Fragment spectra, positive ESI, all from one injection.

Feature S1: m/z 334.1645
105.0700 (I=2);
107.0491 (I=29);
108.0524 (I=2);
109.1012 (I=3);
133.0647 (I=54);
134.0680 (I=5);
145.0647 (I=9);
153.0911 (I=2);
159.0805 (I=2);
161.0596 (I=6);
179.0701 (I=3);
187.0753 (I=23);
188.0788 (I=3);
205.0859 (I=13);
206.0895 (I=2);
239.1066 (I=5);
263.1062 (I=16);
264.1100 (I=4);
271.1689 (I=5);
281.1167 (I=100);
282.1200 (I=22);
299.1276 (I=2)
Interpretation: Ion C18H24NO5+, likely [M+NH4]+ of C18H20O5; structure open. (p = 0.97). Retention 2.8 min.
Peaks: 107.0491 = C7H7O+; 133.0647 = C9H9O+; 145.0647 = C10H9O+; 161.0596 = C10H9O2+; 187.0753 = C12H11O2+; 205.0859 = C12H13O3+; 239.1066 = C16H15O2+ (loss of C2H9NO3); 263.1062 = C18H15O2+ (loss of H9NO3); 281.1167 = C18H17O3+ (loss of 2 H2O + NH3)

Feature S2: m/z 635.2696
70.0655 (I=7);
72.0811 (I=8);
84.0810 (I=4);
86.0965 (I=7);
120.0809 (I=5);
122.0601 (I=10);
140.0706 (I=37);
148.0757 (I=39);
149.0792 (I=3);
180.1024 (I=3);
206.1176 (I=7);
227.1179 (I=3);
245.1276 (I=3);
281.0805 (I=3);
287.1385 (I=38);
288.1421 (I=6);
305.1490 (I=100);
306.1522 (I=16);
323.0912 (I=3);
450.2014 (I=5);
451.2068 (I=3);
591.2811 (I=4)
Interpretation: Ion C33H39N4O9+, likely [M+H]+ of C33H38N4O9; structure open. (p = 0.90). Retention 2.9 min.
Peaks: 70.0655 = C4H8N+; 72.0811 = C4H10N+; 86.0965 = C5H12N+; 120.0809 = C8H10N+; 122.0601 = C7H8NO+; 140.0706 = C7H10NO2+; 148.0757 = C9H10NO+; 206.1176 = C12H16NO2+; 287.1385 = C16H19N2O3+; 305.1490 = C16H21N2O4+; 450.2014 = C25H28N3O5+; 591.2811 = C32H39N4O7+ (loss of CO2)

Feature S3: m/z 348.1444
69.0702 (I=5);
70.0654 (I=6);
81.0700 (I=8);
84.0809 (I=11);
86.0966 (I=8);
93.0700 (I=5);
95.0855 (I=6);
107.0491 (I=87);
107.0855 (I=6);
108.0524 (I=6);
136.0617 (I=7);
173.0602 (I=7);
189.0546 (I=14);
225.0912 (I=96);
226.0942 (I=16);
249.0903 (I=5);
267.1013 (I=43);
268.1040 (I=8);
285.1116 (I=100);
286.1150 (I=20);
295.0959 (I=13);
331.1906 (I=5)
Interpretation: Ion C18H22NO6+, likely [M+NH4]+ of C18H18O6; structure open. (p = 1.00). Retention 2.8 min.
Peaks: 69.0702 = C5H9+; 81.0700 = C6H9+; 93.0700 = C7H9+; 95.0855 = C7H11+; 107.0491 = C7H7O+; 107.0855 = C8H11+; 173.0602 = C11H9O2+; 189.0546 = C11H9O3+; 225.0912 = C15H13O2+; 249.0903 = C17H13O2+ (loss of CH9NO4); 267.1013 = C17H15O3+ (loss of CH7NO3); 285.1116 = C17H17O4+ (loss of CH5NO2); 295.0959 = C18H15O4+ (loss of 2 H2O + NH3)

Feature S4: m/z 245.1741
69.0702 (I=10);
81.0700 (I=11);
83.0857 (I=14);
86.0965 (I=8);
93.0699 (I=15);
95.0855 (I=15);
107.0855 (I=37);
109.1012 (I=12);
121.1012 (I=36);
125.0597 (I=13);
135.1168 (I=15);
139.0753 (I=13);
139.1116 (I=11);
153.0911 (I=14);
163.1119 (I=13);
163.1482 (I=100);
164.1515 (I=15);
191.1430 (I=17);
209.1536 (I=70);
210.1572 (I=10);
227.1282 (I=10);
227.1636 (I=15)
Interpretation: Ion C13H25O4+, likely [M+H]+ of C13H24O4; structure open. (p = 0.98). Retention 2.4 min.
Peaks: 69.0702 = C5H9+; 81.0700 = C6H9+; 83.0857 = C6H11+; 93.0699 = C7H9+; 95.0855 = C7H11+; 107.0855 = C8H11+; 109.1012 = C8H13+; 125.0597 = C7H9O2+; 135.1168 = C10H15+; 139.1116 = C9H15O+; 163.1119 = C11H15O+ (loss of C2H10O3); 163.1482 = C12H19+ (loss of CH6O4); 191.1430 = C13H19O+ (loss of 3 H2O); 209.1536 = C13H21O2+ (loss of 2 H2O); 227.1636 = C13H23O3+ (loss of H2O)

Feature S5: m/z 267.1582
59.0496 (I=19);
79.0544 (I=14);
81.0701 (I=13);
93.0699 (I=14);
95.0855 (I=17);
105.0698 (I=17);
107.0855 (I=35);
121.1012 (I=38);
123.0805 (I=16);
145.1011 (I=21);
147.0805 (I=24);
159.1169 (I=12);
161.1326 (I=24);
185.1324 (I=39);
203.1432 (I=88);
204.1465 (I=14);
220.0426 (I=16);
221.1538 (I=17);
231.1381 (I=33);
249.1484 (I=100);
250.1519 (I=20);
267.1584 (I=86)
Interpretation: Composition C15H23O4+; not identified further. (p = 1.00). Retention 2.9 min.
Peaks: 59.0496 = C3H7O+; 79.0544 = C6H7+; 81.0701 = C6H9+; 93.0699 = C7H9+; 95.0855 = C7H11+; 105.0698 = C8H9+; 107.0855 = C8H11+; 123.0805 = C8H11O+; 145.1011 = C11H13+; 147.0805 = C10H11O+; 159.1169 = C12H15+; 161.1326 = C12H17+; 185.1324 = C14H17+ (loss of CH6O4); 203.1432 = C14H19O+ (loss of CH2O2 + H2O); 221.1538 = C14H21O2+ (loss of CH2O2); 231.1381 = C15H19O2+ (loss of 2 H2O); 249.1484 = C15H21O3+ (loss of H2O); 267.1584 = precursor

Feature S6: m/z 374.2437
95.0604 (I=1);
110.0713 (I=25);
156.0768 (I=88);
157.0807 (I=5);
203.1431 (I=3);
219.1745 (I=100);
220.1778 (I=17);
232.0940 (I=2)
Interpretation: Ion C21H32N3O3+, likely [M+H]+ of C21H31N3O3; structure open. Likely class: Carboxylic acids and derivatives. (p = 0.98). Retention 2.9 min.
Candidates for C21H31N3O3 [M+H]+, with the chance of each: CC(C)(C)c1cc(CNC(Cc2cnc[nH]2)C(=O)O)cc(C(C)(C)C)c1O (in silico): 0.20; none of these: 0.80
Peaks: 110.0713 = C5H8N3+; 156.0768 = C6H10N3O2+; 219.1745 = C15H23O+

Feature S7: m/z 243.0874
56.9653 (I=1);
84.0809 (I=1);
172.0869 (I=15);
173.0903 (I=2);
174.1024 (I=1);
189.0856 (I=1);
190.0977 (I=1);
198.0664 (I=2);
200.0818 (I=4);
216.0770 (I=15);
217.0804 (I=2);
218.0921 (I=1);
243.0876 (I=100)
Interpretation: Neutral formula C12H10N4O2 ([M+H]+); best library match lumichrome, SMILES Cc1cc2nc3nc(O)nc(O)c3nc2cc1C. Compound class: Organoheterocyclic compounds > Pteridines and derivatives. Retention 2.7 min.
Peaks: 172.0869 = C10H10N3+ (loss of C2HNO2); 198.0664 = C11H8N3O+ (loss of CH3NO); 200.0818 = C11H10N3O+ (loss of HNCO); 216.0770 = C11H10N3O2+ (loss of HCN); 243.0876 = precursor

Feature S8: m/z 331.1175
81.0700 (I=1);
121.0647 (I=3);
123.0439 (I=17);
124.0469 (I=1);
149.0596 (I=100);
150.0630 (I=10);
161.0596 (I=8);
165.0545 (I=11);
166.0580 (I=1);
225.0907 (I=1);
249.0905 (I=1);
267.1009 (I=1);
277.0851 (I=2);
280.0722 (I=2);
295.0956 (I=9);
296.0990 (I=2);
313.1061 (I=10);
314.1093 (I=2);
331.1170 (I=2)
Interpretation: Ion C18H19O6+, likely [M+H]+ of C18H18O6; structure open. Likely class: Furanoid lignans. (p = 0.99). Retention 2.5 min.
Candidates for C18H18O6 [M+H]+, with the chance of each: 3,4-bis[(3,4-dihydroxyphenyl)methyl]oxolan-2-one, O=C1OCC(Cc2ccc(O)c(O)c2)C1Cc1ccc(O)c(O)c1: 0.13; O=C1OCC(Cc2cc(O)cc(O)c2)C1Cc1cc(O)cc(O)c1 (in silico): 0.06; none of these: 0.81
Peaks: 123.0439 = C7H7O2+; 149.0596 = C9H9O2+; 161.0596 = C10H9O2+; 165.0545 = C9H9O3+; 295.0956 = C18H15O4+ (loss of 2 H2O); 313.1061 = C18H17O5+ (loss of H2O); 331.1170 = precursor

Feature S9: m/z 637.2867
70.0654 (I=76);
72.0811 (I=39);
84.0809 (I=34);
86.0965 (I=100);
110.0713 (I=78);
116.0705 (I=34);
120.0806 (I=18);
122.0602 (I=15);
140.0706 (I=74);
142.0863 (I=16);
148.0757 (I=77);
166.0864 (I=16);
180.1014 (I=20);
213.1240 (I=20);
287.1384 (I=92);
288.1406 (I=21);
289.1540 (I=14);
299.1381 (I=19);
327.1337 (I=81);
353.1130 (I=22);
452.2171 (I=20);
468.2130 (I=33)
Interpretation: Ion C33H41N4O9+, likely [M+H]+ of C33H40N4O9; structure open. Likely class: Tetrapyrroles and derivatives. (p = 0.92). Retention 2.7 min.
Peaks: 70.0654 = C4H8N+; 72.0811 = C4H10N+; 84.0809 = C5H10N+; 86.0965 = C5H12N+; 110.0713 = C5H8N3+; 116.0705 = C5H10NO2+; 120.0806 = C8H10N+; 122.0602 = C7H8NO+; 140.0706 = C7H10NO2+; 142.0863 = C7H12NO2+; 148.0757 = C9H10NO+; 166.0864 = C9H12NO2+; 180.1014 = C10H14NO2+; 213.1240 = C10H17N2O3+; 287.1384 = C16H19N2O3+; 289.1540 = C16H21N2O3+; 299.1381 = C17H19N2O3+; 327.1337 = C18H19N2O4+; 353.1130 = C19H17N2O5+; 452.2171 = C25H30N3O5+; 468.2130 = C25H30N3O6+

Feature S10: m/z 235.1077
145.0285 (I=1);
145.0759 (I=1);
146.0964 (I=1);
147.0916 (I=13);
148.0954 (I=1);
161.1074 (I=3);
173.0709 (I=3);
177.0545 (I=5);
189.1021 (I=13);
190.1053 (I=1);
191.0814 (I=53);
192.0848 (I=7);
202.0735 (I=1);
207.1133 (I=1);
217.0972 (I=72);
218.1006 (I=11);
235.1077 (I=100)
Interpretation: Composition C12H15N2O3+; not identified further. (p = 1.00). Retention 2.4 min.
Peaks: 147.0916 = C9H11N2+ (loss of C3H4O3); 161.1074 = C10H13N2+ (loss of C2H2O3); 177.0545 = C10H9O3+ (loss of C2H6N2); 189.1021 = C11H13N2O+ (loss of CH2O2); 191.0814 = C10H11N2O2+ (loss of C2H4O); 217.0972 = C12H13N2O2+ (loss of H2O); 235.1077 = precursor

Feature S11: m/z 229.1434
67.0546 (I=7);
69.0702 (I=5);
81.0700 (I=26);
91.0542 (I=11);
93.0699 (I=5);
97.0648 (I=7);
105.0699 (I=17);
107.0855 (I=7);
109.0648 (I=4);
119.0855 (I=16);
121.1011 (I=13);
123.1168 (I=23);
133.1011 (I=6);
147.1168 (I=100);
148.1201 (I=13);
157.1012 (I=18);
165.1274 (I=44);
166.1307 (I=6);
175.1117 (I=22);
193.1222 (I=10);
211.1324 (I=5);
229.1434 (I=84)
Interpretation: C12H20O4, [M+H]+: FA 12:2;O2 or an isomer (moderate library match). Belongs to fatty acid. Retention 2.8 min.
Peaks: 67.0546 = C5H7+; 69.0702 = C5H9+; 81.0700 = C6H9+; 91.0542 = C7H7+; 93.0699 = C7H9+; 97.0648 = C6H9O+; 105.0699 = C8H9+; 107.0855 = C8H11+; 109.0648 = C7H9O+; 119.0855 = C9H11+; 123.1168 = C9H15+; 147.1168 = C11H15+ (loss of CH6O4); 157.1012 = C12H13+ (loss of H8O4); 165.1274 = C11H17O+ (loss of CH2O2 + H2O); 175.1117 = C12H15O+ (loss of 3 H2O); 193.1222 = C12H17O2+ (loss of 2 H2O); 229.1434 = precursor

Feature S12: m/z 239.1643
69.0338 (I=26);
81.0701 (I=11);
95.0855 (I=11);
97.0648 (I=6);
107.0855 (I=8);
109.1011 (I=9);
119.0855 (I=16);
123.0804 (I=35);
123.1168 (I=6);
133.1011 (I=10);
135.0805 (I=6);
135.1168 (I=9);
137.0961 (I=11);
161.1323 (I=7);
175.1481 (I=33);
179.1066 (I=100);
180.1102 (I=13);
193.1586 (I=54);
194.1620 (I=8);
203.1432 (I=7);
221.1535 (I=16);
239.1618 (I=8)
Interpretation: Ion C14H23O3+, likely [M+H]+ of C14H22O3; structure open. (p = 0.94). Retention 2.5 min.
Peaks: 69.0338 = C4H5O+; 81.0701 = C6H9+; 95.0855 = C7H11+; 97.0648 = C6H9O+; 107.0855 = C8H11+; 109.1011 = C8H13+; 119.0855 = C9H11+; 123.0804 = C8H11O+; 123.1168 = C9H15+; 135.0805 = C9H11O+; 135.1168 = C10H15+; 137.0961 = C9H13O+; 161.1323 = C12H17+ (loss of C2H6O3); 175.1481 = C13H19+ (loss of CH2O2 + H2O); 179.1066 = C11H15O2+ (loss of C3H8O); 193.1586 = C13H21O+ (loss of CH2O2); 203.1432 = C14H19O+ (loss of 2 H2O); 221.1535 = C14H21O2+ (loss of H2O); 239.1618 = precursor

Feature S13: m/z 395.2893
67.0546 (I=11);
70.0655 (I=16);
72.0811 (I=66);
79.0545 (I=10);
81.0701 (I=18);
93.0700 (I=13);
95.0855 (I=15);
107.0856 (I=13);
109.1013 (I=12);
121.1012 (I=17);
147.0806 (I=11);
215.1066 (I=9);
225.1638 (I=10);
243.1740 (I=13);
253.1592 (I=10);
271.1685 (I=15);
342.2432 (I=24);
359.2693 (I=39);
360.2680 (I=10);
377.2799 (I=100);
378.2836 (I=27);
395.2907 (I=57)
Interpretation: Ion C22H39N2O4+, likely [M+H]+ of C22H38N2O4; structure open. (p = 0.88). Retention 2.9 min.
Peaks: 67.0546 = C5H7+; 70.0655 = C4H8N+; 72.0811 = C4H10N+; 79.0545 = C6H7+; 81.0701 = C6H9+; 93.0700 = C7H9+; 95.0855 = C7H11+; 107.0856 = C8H11+; 109.1013 = C8H13+; 147.0806 = C10H11O+; 215.1066 = C14H15O2+; 342.2432 = C22H32NO2+ (loss of 2 H2O + NH3); 359.2693 = C22H35N2O2+ (loss of 2 H2O); 377.2799 = C22H37N2O3+ (loss of H2O); 395.2907 = precursor

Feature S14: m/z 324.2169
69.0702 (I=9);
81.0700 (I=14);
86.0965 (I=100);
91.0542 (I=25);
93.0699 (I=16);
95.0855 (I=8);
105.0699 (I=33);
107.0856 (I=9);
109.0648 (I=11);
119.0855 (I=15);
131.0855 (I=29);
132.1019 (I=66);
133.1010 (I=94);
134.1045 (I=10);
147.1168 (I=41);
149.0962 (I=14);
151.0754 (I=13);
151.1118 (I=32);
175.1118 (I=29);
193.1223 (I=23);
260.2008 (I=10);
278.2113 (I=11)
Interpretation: [M+H]+ of C18H29NO4: JA-L-Ile, CCC=CCC1C(=O)CCC1CC(=O)NC(C(=O)O)C(C)CC, or an isomer much like it. Likely class: Carboxylic acids and derivatives. (p = 0.92). Retention 2.8 min.
Candidates for C18H29NO4 [M+H]+, with the chance of each: JA-L-Ile, CCC=CCC1C(=O)CCC1CC(=O)NC(C(=O)O)C(C)CC: 0.92; CCC=CCC1C(=O)CCC1CC(=O)NC(CC(C)C)C(=O)O: 0.03; none of these: 0.05
Peaks: 69.0702 = C5H9+; 81.0700 = C6H9+; 86.0965 = C5H12N+; 91.0542 = C7H7+; 93.0699 = C7H9+; 95.0855 = C7H11+; 105.0699 = C8H9+; 107.0856 = C8H11+; 109.0648 = C7H9O+; 119.0855 = C9H11+; 131.0855 = C10H11+; 132.1019 = C6H14NO2+; 147.1168 = C11H15+; 149.0962 = C10H13O+; 151.0754 = C9H11O2+; 151.1118 = C10H15O+; 175.1118 = C12H15O+; 193.1223 = C12H17O2+; 260.2008 = C17H26NO+ (loss of CH2O2 + H2O); 278.2113 = C17H28NO2+ (loss of CH2O2)

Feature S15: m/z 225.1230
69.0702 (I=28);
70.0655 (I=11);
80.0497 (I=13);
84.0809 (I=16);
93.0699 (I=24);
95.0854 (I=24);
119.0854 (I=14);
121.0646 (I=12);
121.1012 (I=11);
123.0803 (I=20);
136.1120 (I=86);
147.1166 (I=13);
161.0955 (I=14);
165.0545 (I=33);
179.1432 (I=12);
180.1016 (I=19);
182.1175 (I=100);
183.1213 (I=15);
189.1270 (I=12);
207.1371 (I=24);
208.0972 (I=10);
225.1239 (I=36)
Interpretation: Ion C11H17N2O3+, likely [M+H]+ of C11H16N2O3; structure open. (p = 0.79). Retention 2.6 min.
Candidates for C11H16N2O3 [M+H]+, with the chance of each: Butalbital, C=CCC1(CC(C)C)C(=O)NC(=O)NC1=O: 0.18; Talbutal, C=CCC1(C(C)CC)C(=O)NC(=O)NC1=O: 0.09; none of these: 0.73
Peaks: 69.0702 = C5H9+; 70.0655 = C4H8N+; 80.0497 = C5H6N+; 84.0809 = C5H10N+; 93.0699 = C7H9+; 95.0854 = C7H11+; 119.0854 = C9H11+; 121.0646 = C8H9O+; 123.0803 = C8H11O+; 136.1120 = C9H14N+ (loss of C2H3NO3); 165.0545 = C9H9O3+ (loss of C2H8N2); 180.1016 = C10H14NO2+ (loss of CH3NO); 182.1175 = C10H16NO2+ (loss of HNCO); 208.0972 = C11H14NO3+ (loss of NH3); 225.1239 = precursor

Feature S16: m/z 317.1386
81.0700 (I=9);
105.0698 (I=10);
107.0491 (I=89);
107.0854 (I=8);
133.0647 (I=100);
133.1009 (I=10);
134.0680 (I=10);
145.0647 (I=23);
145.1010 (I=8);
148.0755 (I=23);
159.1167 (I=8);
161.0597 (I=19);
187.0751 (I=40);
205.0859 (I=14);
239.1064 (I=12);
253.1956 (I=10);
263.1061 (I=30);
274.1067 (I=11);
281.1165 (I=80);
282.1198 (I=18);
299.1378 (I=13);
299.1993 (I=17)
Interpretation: Ion C18H21O5+, likely [M+H]+ of C18H20O5; structure open. (p = 0.94). Retention 2.8 min.
Peaks: 81.0700 = C6H9+; 105.0698 = C8H9+; 107.0491 = C7H7O+; 107.0854 = C8H11+; 133.0647 = C9H9O+; 145.0647 = C10H9O+; 145.1010 = C11H13+; 159.1167 = C12H15+; 161.0597 = C10H9O2+; 187.0751 = C12H11O2+; 205.0859 = C12H13O3+; 239.1064 = C16H15O2+ (loss of C2H6O3); 263.1061 = C18H15O2+ (loss of 3 H2O); 281.1165 = C18H17O3+ (loss of 2 H2O)

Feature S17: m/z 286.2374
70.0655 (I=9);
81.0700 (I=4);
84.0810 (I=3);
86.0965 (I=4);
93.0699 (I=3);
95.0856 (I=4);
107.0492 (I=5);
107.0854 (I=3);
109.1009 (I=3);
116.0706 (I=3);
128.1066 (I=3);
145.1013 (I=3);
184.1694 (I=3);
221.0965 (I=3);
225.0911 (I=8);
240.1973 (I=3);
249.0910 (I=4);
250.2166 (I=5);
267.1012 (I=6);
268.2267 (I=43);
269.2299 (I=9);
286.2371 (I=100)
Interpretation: Ion C16H32NO3+, likely [M+H]+ of C16H31NO3; structure open. (p = 0.81). Retention 2.9 min.
Candidates for C16H31NO3 [M+H]+, with the chance of each: CC1NC(CCCCCCCCCC(=O)O)CCC1O (in silico): 0.13; none of these: 0.87
Peaks: 70.0655 = C4H8N+; 81.0700 = C6H9+; 84.0810 = C5H10N+; 86.0965 = C5H12N+; 93.0699 = C7H9+; 95.0856 = C7H11+; 107.0492 = C7H7O+; 107.0854 = C8H11+; 109.1009 = C8H13+; 116.0706 = C5H10NO2+; 128.1066 = C7H14NO+; 145.1013 = C11H13+; 184.1694 = C11H22NO+; 250.2166 = C16H28NO+ (loss of 2 H2O); 268.2267 = C16H30NO2+ (loss of H2O); 286.2371 = precursor

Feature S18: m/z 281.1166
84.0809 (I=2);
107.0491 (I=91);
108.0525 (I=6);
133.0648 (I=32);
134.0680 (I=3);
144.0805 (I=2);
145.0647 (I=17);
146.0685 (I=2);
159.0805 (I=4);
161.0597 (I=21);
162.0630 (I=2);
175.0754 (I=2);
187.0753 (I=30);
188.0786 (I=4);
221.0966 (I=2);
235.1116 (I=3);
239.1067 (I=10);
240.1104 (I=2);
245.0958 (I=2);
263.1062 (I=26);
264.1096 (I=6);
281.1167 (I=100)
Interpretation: Composition C18H17O3+; not identified further. (p = 1.00). Retention 2.8 min.
Peaks: 107.0491 = C7H7O+; 133.0648 = C9H9O+; 145.0647 = C10H9O+; 159.0805 = C11H11O+; 161.0597 = C10H9O2+; 187.0753 = C12H11O2+ (loss of C6H6O); 239.1067 = C16H15O2+ (loss of C2H2O); 263.1062 = C18H15O2+ (loss of H2O); 281.1167 = precursor

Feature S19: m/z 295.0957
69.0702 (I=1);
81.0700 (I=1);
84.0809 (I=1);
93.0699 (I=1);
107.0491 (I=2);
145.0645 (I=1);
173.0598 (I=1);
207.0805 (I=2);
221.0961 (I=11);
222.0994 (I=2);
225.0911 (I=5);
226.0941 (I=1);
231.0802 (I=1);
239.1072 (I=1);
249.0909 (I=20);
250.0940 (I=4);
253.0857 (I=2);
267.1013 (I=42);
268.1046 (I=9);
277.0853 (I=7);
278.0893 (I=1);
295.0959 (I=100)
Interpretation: Composition C18H15O4+; not identified further. (p = 1.00). Retention 2.9 min.
Peaks: 107.0491 = C7H7O+; 207.0805 = C15H11O+ (loss of C3H4O3); 221.0961 = C16H13O+ (loss of C2H2O3); 225.0911 = C15H13O2+ (loss of C3H2O2); 249.0909 = C17H13O2+ (loss of CH2O2); 253.0857 = C16H13O3+ (loss of C2H2O); 267.1013 = C17H15O3+ (loss of CO); 277.0853 = C18H13O3+ (loss of H2O); 295.0959 = precursor

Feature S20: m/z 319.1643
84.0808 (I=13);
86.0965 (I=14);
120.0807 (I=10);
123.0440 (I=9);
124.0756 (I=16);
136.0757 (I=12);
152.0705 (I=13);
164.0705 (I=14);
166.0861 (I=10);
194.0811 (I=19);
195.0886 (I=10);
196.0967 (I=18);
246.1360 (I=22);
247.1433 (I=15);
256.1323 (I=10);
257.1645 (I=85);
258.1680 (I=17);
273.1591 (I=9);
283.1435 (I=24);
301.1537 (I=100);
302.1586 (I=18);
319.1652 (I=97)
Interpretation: Ion C17H23N2O4+, likely [M+H]+ of C17H22N2O4; structure open. (p = 0.91). Retention 2.6 min.
Peaks: 84.0808 = C5H10N+; 86.0965 = C5H12N+; 120.0807 = C8H10N+; 123.0440 = C7H7O2+; 124.0756 = C7H10NO+; 136.0757 = C8H10NO+; 152.0705 = C8H10NO2+; 164.0705 = C9H10NO2+; 166.0861 = C9H12NO2+; 194.0811 = C10H12NO3+; 196.0967 = C10H14NO3+; 246.1360 = C14H18N2O2+•; 247.1433 = C14H19N2O2+ (loss of C3H4O2); 256.1323 = C16H18NO2+ (loss of CH5NO2); 257.1645 = C16H21N2O+ (loss of CH2O3); 273.1591 = C16H21N2O2+ (loss of CH2O2); 283.1435 = C17H19N2O2+ (loss of 2 H2O); 301.1537 = C17H21N2O3+ (loss of H2O); 319.1652 = precursor

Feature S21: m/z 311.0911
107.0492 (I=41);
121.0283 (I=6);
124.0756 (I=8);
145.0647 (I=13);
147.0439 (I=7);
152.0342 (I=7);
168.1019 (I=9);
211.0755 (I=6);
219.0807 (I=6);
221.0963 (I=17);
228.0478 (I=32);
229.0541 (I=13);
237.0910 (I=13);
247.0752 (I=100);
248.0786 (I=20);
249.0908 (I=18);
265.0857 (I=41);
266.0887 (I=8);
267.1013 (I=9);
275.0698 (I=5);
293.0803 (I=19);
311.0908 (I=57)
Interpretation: Composition C18H15O5+; not identified further. (p = 0.99). Retention 2.7 min.
Peaks: 107.0492 = C7H7O+; 121.0283 = C7H5O2+; 145.0647 = C10H9O+; 147.0439 = C9H7O2+; 211.0755 = C14H11O2+; 219.0807 = C16H11O+ (loss of C2H4O4); 221.0963 = C16H13O+ (loss of C2H2O4); 237.0910 = C16H13O2+ (loss of C2H2O3); 247.0752 = C17H11O2+ (loss of CH2O2 + H2O); 249.0908 = C17H13O2+ (loss of CH2O3); 265.0857 = C17H13O3+ (loss of CH2O2); 267.1013 = C17H15O3+ (loss of CO2); 275.0698 = C18H11O3+ (loss of 2 H2O); 293.0803 = C18H13O4+ (loss of H2O); 311.0908 = precursor

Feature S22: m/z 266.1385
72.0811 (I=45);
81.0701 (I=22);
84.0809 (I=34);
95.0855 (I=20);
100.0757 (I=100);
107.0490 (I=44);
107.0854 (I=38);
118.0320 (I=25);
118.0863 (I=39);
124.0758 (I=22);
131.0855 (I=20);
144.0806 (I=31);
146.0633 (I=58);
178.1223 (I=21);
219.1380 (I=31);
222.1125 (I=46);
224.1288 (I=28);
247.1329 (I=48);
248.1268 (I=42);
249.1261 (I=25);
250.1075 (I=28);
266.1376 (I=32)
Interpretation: Composition C14H20NO4+; not identified further. (p = 0.99). Retention 2.4 min.
Peaks: 72.0811 = C4H10N+; 81.0701 = C6H9+; 84.0809 = C5H10N+; 95.0855 = C7H11+; 100.0757 = C5H10NO+; 107.0490 = C7H7O+; 107.0854 = C8H11+; 118.0863 = C5H12NO2+; 124.0758 = C7H10NO+; 131.0855 = C10H11+; 144.0806 = C10H10N+; 178.1223 = C11H16NO+ (loss of C3H4O3); 222.1125 = C12H16NO3+ (loss of C2H4O); 224.1288 = C12H18NO3+ (loss of C2H2O); 248.1268 = C14H18NO3+ (loss of H2O); 250.1075 = C13H16NO4+ (loss of CH4); 266.1376 = precursor

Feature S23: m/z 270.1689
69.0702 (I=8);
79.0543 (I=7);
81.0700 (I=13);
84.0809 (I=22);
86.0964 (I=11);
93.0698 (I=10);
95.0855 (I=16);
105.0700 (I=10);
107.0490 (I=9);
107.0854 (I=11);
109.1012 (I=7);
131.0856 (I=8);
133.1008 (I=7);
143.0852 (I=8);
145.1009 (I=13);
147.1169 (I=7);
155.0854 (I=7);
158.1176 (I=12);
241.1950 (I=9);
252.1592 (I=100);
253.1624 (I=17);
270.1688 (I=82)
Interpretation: Best ion formula, uncertain: C14H24NO4+. (p = 0.53). Retention 2.6 min.
Peaks: 69.0702 = C5H9+; 79.0543 = C6H7+; 81.0700 = C6H9+; 84.0809 = C5H10N+; 86.0964 = C5H12N+; 93.0698 = C7H9+; 95.0855 = C7H11+; 105.0700 = C8H9+; 107.0490 = C7H7O+; 107.0854 = C8H11+; 109.1012 = C8H13+; 131.0856 = C10H11+; 143.0852 = C11H11+; 145.1009 = C11H13+; 147.1169 = C11H15+; 155.0854 = C12H11+; 158.1176 = C8H16NO2+; 252.1592 = C14H22NO3+ (loss of H2O); 270.1688 = precursor

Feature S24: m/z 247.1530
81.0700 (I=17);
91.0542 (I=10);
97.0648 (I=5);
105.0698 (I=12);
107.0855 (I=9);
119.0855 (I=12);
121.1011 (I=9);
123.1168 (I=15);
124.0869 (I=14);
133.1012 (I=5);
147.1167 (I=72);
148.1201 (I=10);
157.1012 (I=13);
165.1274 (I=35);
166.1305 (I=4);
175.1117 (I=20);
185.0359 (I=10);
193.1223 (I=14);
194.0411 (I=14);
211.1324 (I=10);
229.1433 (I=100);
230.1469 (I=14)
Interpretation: Ion C12H23O5+, likely [M+H]+ of C12H22O5; structure open. (p = 0.98). Retention 2.8 min.
Candidates for C12H22O5 [M+H]+, with the chance of each: 3-hydroxydodecanedioic acid, O=C(O)CCCCCCCCC(O)CC(=O)O: 0.30; 6-hydroxydodecanedioic acid, O=C(O)CCCCCC(O)CCCCC(=O)O: 0.08; 5-hydroxydodecanedioic acid, O=C(O)CCCCCCC(O)CCCC(=O)O: 0.05; none of these: 0.57
Peaks: 81.0700 = C6H9+; 91.0542 = C7H7+; 97.0648 = C6H9O+; 105.0698 = C8H9+; 107.0855 = C8H11+; 119.0855 = C9H11+; 123.1168 = C9H15+; 147.1167 = C11H15+; 157.1012 = C12H13+ (loss of H10O5); 165.1274 = C11H17O+ (loss of CH6O4); 175.1117 = C12H15O+ (loss of H8O4); 193.1223 = C12H17O2+ (loss of 3 H2O); 211.1324 = C12H19O3+ (loss of 2 H2O); 229.1433 = C12H21O4+ (loss of H2O)

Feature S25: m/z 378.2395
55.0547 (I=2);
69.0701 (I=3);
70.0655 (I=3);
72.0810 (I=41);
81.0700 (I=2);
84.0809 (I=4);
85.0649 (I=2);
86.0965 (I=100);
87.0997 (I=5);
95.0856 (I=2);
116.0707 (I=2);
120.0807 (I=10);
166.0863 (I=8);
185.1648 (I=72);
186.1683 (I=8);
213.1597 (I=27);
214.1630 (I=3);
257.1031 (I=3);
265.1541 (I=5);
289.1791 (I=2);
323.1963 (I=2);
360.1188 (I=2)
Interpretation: Ion C20H32N3O4+, likely [M+H]+ of C20H31N3O4; structure open. Likely class: Polypeptides. (p = 0.98). Retention 2.6 min.
Candidates for C20H31N3O4 [M+H]+, with the chance of each: Ile-Val-Phe, CCC(C)C(N)C(=O)NC(C(=O)NC(Cc1ccccc1)C(=O)O)C(C)C: 0.44; Leu-Val-Phe, CC(C)CC(N)C(=O)NC(C(=O)NC(Cc1ccccc1)C(=O)O)C(C)C: 0.04; Val-Ile-Phe, CCC(C)C(NC(=O)C(N)C(C)C)C(=O)NC(Cc1ccccc1)C(=O)O: 0.03; none of these: 0.49
Peaks: 72.0810 = C4H10N+; 86.0965 = C5H12N+; 120.0807 = C8H10N+; 166.0863 = C9H12NO2+; 185.1648 = C10H21N2O+; 213.1597 = C11H21N2O2+; 265.1541 = C14H21N2O3+

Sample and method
Source: Mus musculus
Instrument: Q Exactive
Study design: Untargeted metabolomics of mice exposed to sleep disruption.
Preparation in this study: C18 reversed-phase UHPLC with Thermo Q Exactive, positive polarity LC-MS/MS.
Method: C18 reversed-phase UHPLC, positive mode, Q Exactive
Treatment: sleep disruption (group not specified)
Strain: C57BL/6N
Dataset: ONR MouseStudy
MassIVE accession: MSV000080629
